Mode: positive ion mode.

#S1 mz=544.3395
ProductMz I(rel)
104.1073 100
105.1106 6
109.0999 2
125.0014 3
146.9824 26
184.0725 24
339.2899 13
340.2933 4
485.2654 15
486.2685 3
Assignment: [M+Na]+ of C26H52NO7P. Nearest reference: LPC 18:1; the fit is partial. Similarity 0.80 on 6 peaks. It comes off at 2242 s.
Peaks: 339.2899 = C21H39O3+; 146.9824 = C2H5NaO4P+; 104.1073 = C5H14NO+

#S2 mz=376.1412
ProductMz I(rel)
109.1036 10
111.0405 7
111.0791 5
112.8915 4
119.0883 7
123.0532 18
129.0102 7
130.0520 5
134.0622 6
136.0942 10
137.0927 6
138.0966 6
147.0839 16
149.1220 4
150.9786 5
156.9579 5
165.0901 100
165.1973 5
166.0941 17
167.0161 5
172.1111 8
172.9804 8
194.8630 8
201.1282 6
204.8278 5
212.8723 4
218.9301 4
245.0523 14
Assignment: Unassigned. It comes off at 763 s.

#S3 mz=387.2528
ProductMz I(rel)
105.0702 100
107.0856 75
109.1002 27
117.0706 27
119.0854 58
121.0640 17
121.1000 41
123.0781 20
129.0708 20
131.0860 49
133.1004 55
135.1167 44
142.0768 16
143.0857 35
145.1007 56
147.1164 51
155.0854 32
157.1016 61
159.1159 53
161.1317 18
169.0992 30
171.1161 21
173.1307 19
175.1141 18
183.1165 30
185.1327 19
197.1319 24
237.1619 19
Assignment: Composition C24H35O4+; not identified further. It comes off at 2006 s.
Peaks: 197.1319 = C15H17+; 185.1327 = C14H17+; 183.1165 = C14H15+; 157.1016 = C12H13+; 155.0854 = C12H11+; 147.1164 = C11H15+; 145.1007 = C11H13+; 143.0857 = C11H11+; 135.1167 = C10H15+; 131.0860 = C10H11+; 129.0708 = C10H9+; 121.0640 = C8H9O+; 119.0854 = C9H11+; 117.0706 = C9H9+; 107.0856 = C8H11+; 105.0702 = C8H9+
Possible structures for C24H34O4 [M+H]+ (probability): 16% Medroxyprogesterone acetate, CC(=O)OC1(C(C)=O)CCC2C3CC(C)C4=CC(=O)CCC4(C)C3CCC21C; 12% Bufalin, CC12CCC(O)CC1CCC1C2CCC2(C)C(c3ccc(=O)oc3)CCC12O; 72% other

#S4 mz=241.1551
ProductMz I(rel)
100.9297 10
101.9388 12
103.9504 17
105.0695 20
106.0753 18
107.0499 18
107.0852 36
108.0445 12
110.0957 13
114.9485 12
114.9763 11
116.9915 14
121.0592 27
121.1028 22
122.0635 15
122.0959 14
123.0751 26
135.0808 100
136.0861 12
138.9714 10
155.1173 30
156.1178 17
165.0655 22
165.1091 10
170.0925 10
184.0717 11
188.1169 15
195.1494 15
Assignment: Composition C12H21N2O3+; not identified further. It comes off at 759 s.
Peaks: 195.1494 = C11H19N2O+ (loss of CH2O2); 155.1173 = C8H15N2O+ (loss of C4H6O2); 135.0808 = C9H11O+; 122.0959 = C8H12N+; 110.0957 = C7H12N+; 108.0445 = C6H6NO+; 107.0852 = C8H11+; 107.0499 = C7H7O+; 105.0695 = C8H9+

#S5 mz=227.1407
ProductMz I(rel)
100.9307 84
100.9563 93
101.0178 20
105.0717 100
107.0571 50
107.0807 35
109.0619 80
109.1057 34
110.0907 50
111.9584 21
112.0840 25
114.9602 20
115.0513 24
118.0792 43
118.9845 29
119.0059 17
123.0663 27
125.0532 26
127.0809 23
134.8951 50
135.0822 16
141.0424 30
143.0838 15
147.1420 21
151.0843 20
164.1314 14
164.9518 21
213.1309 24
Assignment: No confident match or formula. It comes off at 371 s.

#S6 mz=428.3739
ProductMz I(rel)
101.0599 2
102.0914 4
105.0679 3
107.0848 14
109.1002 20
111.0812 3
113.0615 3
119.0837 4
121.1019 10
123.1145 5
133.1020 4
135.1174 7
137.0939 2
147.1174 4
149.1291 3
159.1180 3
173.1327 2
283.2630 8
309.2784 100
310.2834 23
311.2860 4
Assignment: Composition C25H50NO4+; not identified further. It comes off at 2072 s.
Peaks: 309.2784 = C20H37O2+; 283.2630 = C18H35O2+; 135.1174 = C10H15+; 121.1019 = C9H13+; 107.0848 = C8H11+

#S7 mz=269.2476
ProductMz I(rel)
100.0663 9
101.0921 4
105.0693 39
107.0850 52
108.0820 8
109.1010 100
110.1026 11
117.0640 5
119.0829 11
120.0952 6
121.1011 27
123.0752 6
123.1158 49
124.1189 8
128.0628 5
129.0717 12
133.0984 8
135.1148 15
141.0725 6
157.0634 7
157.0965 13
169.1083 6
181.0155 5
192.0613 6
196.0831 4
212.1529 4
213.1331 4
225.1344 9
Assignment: Composition C17H33O2+; not identified further. It comes off at 2121 s.
Peaks: 121.1011 = C9H13+; 109.1010 = C8H13+; 107.0850 = C8H11+; 105.0693 = C8H9+

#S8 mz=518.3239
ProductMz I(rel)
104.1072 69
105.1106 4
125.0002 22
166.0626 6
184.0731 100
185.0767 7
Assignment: Level 3: LPC 18:3 | C26H48NO7P | [M+H]+. Double-bond position and branching are not determined. It comes off at 2103 s.
Peaks: 184.0731 = C5H15NO4P+; 166.0626 = C5H13NO3P+; 125.0002 = C2H6O4P+; 104.1072 = C5H14NO+

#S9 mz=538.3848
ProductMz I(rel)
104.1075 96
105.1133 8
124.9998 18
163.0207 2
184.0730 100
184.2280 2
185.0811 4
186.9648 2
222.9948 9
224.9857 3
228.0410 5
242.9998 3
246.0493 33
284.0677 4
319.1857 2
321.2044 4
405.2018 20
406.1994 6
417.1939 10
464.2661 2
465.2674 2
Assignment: [M+H]+ of LPC 19:0, C27H56NO7P (rule-based lipid annotation). Branching and the place of the chain on the backbone are not determined. It comes off at 2256 s.
Peaks: 185.0811 = C9H13O4+; 184.0730 = C5H15NO4P+; 124.9998 = C2H6O4P+; 104.1075 = C5H14NO+

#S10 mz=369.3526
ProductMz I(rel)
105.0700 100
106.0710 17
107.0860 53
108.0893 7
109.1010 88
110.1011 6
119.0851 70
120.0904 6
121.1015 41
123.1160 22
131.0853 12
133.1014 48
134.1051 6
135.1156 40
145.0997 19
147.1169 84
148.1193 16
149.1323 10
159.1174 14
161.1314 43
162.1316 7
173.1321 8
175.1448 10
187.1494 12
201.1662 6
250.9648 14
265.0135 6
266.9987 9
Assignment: Composition C27H45+; not identified further. It comes off at 2189 s.
Peaks: 187.1494 = C14H19+; 173.1321 = C13H17+; 159.1174 = C12H15+; 149.1323 = C11H17+; 147.1169 = C11H15+; 133.1014 = C10H13+; 131.0853 = C10H11+; 121.1015 = C9H13+; 119.0851 = C9H11+; 109.1010 = C8H13+; 107.0860 = C8H11+; 105.0700 = C8H9+

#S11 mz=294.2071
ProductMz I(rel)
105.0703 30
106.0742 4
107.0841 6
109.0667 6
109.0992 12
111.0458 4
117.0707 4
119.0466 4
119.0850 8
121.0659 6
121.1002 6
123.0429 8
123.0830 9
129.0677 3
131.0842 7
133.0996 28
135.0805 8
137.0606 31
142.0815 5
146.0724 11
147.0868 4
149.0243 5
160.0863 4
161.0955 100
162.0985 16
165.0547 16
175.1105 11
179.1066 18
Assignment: Composition C17H28NO3+; not identified further. It comes off at 2100 s.
Peaks: 179.1066 = C11H15O2+; 165.0547 = C9H9O3+; 161.0955 = C11H13O+; 149.0243 = C8H5O3+; 146.0724 = C10H10O+•; 137.0606 = C8H9O2+; 135.0805 = C9H11O+; 121.0659 = C8H9O+; 119.0850 = C9H11+; 117.0707 = C9H9+; 105.0703 = C8H9+

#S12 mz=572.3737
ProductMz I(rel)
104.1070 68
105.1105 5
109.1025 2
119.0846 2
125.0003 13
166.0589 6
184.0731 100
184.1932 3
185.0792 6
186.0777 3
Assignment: LPC 22:4, C30H54NO7P, [M+H]+; lysophosphatidylcholine by its class-specific fragments. The chain is known only by its carbons and double bonds. It comes off at 2221 s.
Peaks: 184.0731 = C5H15NO4P+; 125.0003 = C2H6O4P+; 104.1070 = C5H14NO+

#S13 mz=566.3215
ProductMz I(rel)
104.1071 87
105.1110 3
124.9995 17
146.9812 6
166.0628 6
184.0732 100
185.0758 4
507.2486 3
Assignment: Composition C28H50NNaO7P+; not identified further. Likely class: Glycerophospholipids. It comes off at 2130 s.
Peaks: 146.9812 = C2H5NaO4P+; 104.1071 = C5H14NO+

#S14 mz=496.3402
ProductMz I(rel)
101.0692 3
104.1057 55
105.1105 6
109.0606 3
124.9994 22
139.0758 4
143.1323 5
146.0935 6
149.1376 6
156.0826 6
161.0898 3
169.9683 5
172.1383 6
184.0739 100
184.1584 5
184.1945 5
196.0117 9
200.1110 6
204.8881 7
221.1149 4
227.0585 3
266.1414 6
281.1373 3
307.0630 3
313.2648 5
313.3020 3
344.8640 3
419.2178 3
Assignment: Composition C24H51NO7P+; not identified further. It comes off at 1981 s.
Peaks: 184.0739 = C5H15NO4P+; 124.9994 = C2H6O4P+

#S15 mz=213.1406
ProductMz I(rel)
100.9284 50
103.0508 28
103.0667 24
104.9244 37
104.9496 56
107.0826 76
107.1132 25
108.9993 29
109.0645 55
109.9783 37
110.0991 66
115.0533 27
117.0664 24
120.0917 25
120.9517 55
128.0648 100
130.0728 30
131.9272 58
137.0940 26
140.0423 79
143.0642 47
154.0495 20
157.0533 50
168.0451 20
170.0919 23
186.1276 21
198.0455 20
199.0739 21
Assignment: Unassigned. It comes off at 1591 s.

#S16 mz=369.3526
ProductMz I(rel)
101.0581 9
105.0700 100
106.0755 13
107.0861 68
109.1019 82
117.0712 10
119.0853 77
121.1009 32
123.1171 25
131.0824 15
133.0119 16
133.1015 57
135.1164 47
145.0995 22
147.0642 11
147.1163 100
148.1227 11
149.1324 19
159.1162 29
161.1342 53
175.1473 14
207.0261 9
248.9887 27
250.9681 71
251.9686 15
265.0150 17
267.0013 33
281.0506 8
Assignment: Composition C27H45+; not identified further. It comes off at 2162 s.
Peaks: 159.1162 = C12H15+; 149.1324 = C11H17+; 147.1163 = C11H15+; 135.1164 = C10H15+; 133.1015 = C10H13+; 123.1171 = C9H15+; 121.1009 = C9H13+; 119.0853 = C9H11+; 109.1019 = C8H13+; 107.0861 = C8H11+; 105.0700 = C8H9+

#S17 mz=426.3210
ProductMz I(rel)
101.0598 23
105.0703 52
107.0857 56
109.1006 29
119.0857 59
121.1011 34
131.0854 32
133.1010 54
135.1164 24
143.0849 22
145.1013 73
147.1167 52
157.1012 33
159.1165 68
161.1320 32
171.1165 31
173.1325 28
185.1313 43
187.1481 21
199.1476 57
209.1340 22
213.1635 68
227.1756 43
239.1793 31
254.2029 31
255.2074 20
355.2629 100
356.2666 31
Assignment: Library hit: cholic acid; C24H40O5; [M+NH4]+; OC1CC2C(C(O)CC3CC(O)CCC32C)C2CCC(C(C)CCC(=O)O)C12C. No standard was run, so an isomer is possible. It comes off at 2018 s.
Peaks: 355.2629 = C24H35O2+ (loss of H9NO3); 213.1635 = C16H21+; 209.1340 = C16H17+; 199.1476 = C15H19+; 187.1481 = C14H19+; 173.1325 = C13H17+; 171.1165 = C13H15+; 161.1320 = C12H17+; 159.1165 = C12H15+; 157.1012 = C12H13+; 147.1167 = C11H15+; 145.1013 = C11H13+; 135.1164 = C10H15+; 133.1010 = C10H13+; 131.0854 = C10H11+; 121.1011 = C9H13+; 119.0857 = C9H11+; 109.1006 = C8H13+; 107.0857 = C8H11+; 105.0703 = C8H9+; 101.0598 = C5H9O2+ (*C(C)CCC(=O)O)

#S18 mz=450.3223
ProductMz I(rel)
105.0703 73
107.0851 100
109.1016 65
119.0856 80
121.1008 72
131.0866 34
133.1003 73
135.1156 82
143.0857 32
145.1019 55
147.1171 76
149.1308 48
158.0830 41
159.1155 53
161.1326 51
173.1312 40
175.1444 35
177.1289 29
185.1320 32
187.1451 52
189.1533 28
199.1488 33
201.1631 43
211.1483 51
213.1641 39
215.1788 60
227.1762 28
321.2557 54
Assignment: Composition C26H44NO5+; not identified further. It comes off at 2030 s.
Peaks: 215.1788 = C16H23+; 213.1641 = C16H21+; 211.1483 = C16H19+; 201.1631 = C15H21+; 199.1488 = C15H19+; 185.1320 = C14H17+; 161.1326 = C12H17+; 147.1171 = C11H15+; 145.1019 = C11H13+; 143.0857 = C11H11+; 131.0866 = C10H11+; 121.1008 = C9H13+; 119.0856 = C9H11+; 109.1016 = C8H13+; 107.0851 = C8H11+; 105.0703 = C8H9+

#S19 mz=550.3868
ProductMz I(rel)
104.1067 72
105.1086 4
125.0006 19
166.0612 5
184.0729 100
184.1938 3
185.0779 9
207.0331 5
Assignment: [M+H]+ of LPC 20:1, C28H56NO7P (rule-based lipid annotation). Double-bond position and branching are not determined. It comes off at 2191 s.
Peaks: 184.0729 = C5H15NO4P+; 125.0006 = C2H6O4P+; 104.1067 = C5H14NO+

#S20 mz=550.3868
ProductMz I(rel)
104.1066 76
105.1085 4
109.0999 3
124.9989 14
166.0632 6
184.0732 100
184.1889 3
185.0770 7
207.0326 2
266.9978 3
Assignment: Level 3: LPC 20:1 | C28H56NO7P | [M+H]+. Double-bond position and branching are not determined. It comes off at 2164 s.
Peaks: 184.0732 = C5H15NO4P+; 166.0632 = C5H13NO3P+; 104.1066 = C5H14NO+

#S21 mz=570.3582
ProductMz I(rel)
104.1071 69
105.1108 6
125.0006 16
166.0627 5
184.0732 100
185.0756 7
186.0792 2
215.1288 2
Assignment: lysophosphatidylcholine; LPC 22:5; C30H52NO7P; [M+H]+. It comes off at 2149 s.
Peaks: 184.0732 = C5H15NO4P+; 166.0627 = C5H13NO3P+; 125.0006 = C2H6O4P+; 104.1071 = C5H14NO+

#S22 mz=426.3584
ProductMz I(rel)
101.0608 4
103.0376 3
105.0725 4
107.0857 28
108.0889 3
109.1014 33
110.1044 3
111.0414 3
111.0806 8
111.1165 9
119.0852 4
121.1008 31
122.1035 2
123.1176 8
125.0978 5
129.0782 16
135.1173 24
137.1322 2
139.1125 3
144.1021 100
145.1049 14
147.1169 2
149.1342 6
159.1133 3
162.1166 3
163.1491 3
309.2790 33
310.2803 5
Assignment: Composition C25H48NO4+; not identified further. It comes off at 2075 s.
Peaks: 309.2790 = C20H37O2+; 144.1021 = C7H14NO2+; 135.1173 = C10H15+; 123.1176 = C9H15+; 121.1008 = C9H13+; 111.1165 = C8H15+; 111.0806 = C7H11O+; 109.1014 = C8H13+; 107.0857 = C8H11+

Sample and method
Listed for the study as a whole: rat, mouse
Instrument: 6530 QTOF/MS
Preparation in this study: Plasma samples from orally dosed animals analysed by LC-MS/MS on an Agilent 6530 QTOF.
Run details: time: 1 h; material: plasma
Data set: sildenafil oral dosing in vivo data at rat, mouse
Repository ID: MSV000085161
